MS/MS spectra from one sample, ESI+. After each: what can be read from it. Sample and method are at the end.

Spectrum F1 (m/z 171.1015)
	55.055 / 12 C4H7+
	69.070 / 23 C5H9+
	83.086 / 36 C6H11+
	93.070 / 27 C7H9+
	107.086 / 18 C8H11+
	111.081 / 100 C7H11O+
	125.096 / 64 C8H13O+
	125.961 / 12
	148.977 / 57
	153.091 / 18 C9H13O2+
ID: Likely formula C9H14O3 ([M+H]+, ion C9H15O3+). Observed at 8.7 min.

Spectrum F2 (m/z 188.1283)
	69.070 / 10 C5H9+
	83.086 / 31 C6H11+
	93.070 / 10 C7H9+
	107.086 / 7 C8H11+
	111.081 / 100 C7H11O+
	112.084 / 5
	121.855 / 5
	125.096 / 88 C8H13O+
	153.091 / 55 C9H13O2+
	171.103 / 9 C9H15O3+
ID: Ion formula C9H18NO3+; adduct and structure open. Observed at 8.8 min.

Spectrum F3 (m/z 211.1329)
	94.065 / 28
	119.061 / 34
	119.086 / 15 C9H11+
	123.117 / 13 C9H15+
	125.096 / 8 C8H13O+
	147.117 / 33 C11H15+
	151.112 / 100 C10H15O+
	165.128 / 8 C11H17O+
	193.123 / 11 C12H17O2+
	195.092 / 14
ID: Likely formula C12H18O3 ([M+H]+, ion C12H19O3+). Observed at 8.9 min.
Possible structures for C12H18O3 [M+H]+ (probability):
  Jasmonic acid, CCC=CCC1C(=O)CCC1CC(=O)O (0.23)
  9-ethyl-6,12-dioxatricyclo[7.2.1.01,7]dodecan-5-one, CCC12CCC3(CCCC(=O)OC3C1)O2 (0.09)
  4a,7,7-trimethyl-4,6,8,8a-tetrahydro-3H-chromene-2,5-dione, CC1(C)CC(=O)C2(C)CCC(=O)OC2C1 (0.04)
  2,5'-dimethyl-5'-vinylhexahydro-2,2'-bifuran-5(2h)-one, C=CC1(C)CCC(C2(C)CCC(=O)O2)O1 (0.03)
  none of these (0.61)

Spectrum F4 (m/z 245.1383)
	57.034 / 10 C3H5O+
	83.086 / 24 C6H11+
	86.097 / 9
	97.101 / 67 C7H13+
	107.086 / 12 C8H11+
	115.039 / 31 C5H7O3+
	125.096 / 100 C8H13O+
	147.118 / 10 C11H15+
	189.112 / 47 C9H17O4+
	227.128 / 25 C12H19O4+
ID: Ion formula C12H21O5+; adduct and structure open. Observed at 8.9 min.

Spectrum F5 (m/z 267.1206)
	95.050 / 8 C6H7O+
	119.049 / 73 C8H7O+
	179.067 / 5
	227.053 / 11
	267.121 / 100 C12H20NaO5+ (precursor)
ID: Ion formula C12H20NaO5+; adduct and structure open. This ion alone may not settle the call. Observed at 9.0 min.

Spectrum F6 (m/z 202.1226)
	63.906 / 1
	106.098 / 1
	109.101 / 1 C8H13+
	113.060 / 5
	119.049 / 1 C8H7O+
	129.138 / 2
	137.096 / 1 C9H13O+
	155.107 / 1
	174.091 / 13 C11H12NO+
	202.123 / 100 C13H16NO+ (precursor)
ID: Ion formula C13H16NO+; adduct and structure open. Observed at 9.1 min.
Possible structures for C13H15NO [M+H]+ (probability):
  6-ethoxy-2,4-dimethylquinoline, CCOc1ccc2nc(C)cc(C)c2c1 (0.16)
  3-ethoxy-1,8-dimethylisoquinoline, CCOc1cc2cccc(C)c2c(C)n1 (0.08)
  2-ethoxy-4,8-dimethylquinoline, CCOc1cc(C)c2cccc(C)c2n1 (0.04)
  none of these (0.72)

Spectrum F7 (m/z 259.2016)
	86.097 / 100 C5H12N+
	122.072 / 5
	132.036 / 5
	146.118 / 34 C7H16NO2+
	172.952 / 11
ID: Likely formula C13H26N2O3 ([M+H]+, ion C13H27N2O3+). Observed at 9.1 min.
Possible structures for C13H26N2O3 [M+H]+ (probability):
  Leu-leu-ome, COC(=O)C(CC(C)C)NC(=O)C(N)CC(C)C (0.30)
  methyl 2-(3-isopentylureido)-3-methylpentanoate, CCC(C)C(NC(=O)NCCC(C)C)C(=O)OC (0.05)
  CCC(C)C(NC(=O)C(N)CC(C)C)C(=O)OC (in silico) (0.04)
  none of these (0.61)

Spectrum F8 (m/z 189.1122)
	55.055 / 20 C4H7+
	67.055 / 6 C5H7+
	69.034 / 6 C4H5O+
	79.054 / 5 C6H7+
	83.086 / 33 C6H11+
	97.101 / 89 C7H13+
	107.086 / 17 C8H11+
	125.096 / 100 C8H13O+
	126.100 / 5
	189.112 / 41 C9H17O4+ (precursor)
ID: C9H16O4, seen as [M+H]+. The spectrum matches Azelaic acid, O=C(O)CCCCCCCC(=O)O (MSI level 2). Shorthand FA 9:1;O2. Observed at 9.2 min.

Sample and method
Run type: pooled QC
Method: positive mode, data-dependent MS2, Q Exactive
Title: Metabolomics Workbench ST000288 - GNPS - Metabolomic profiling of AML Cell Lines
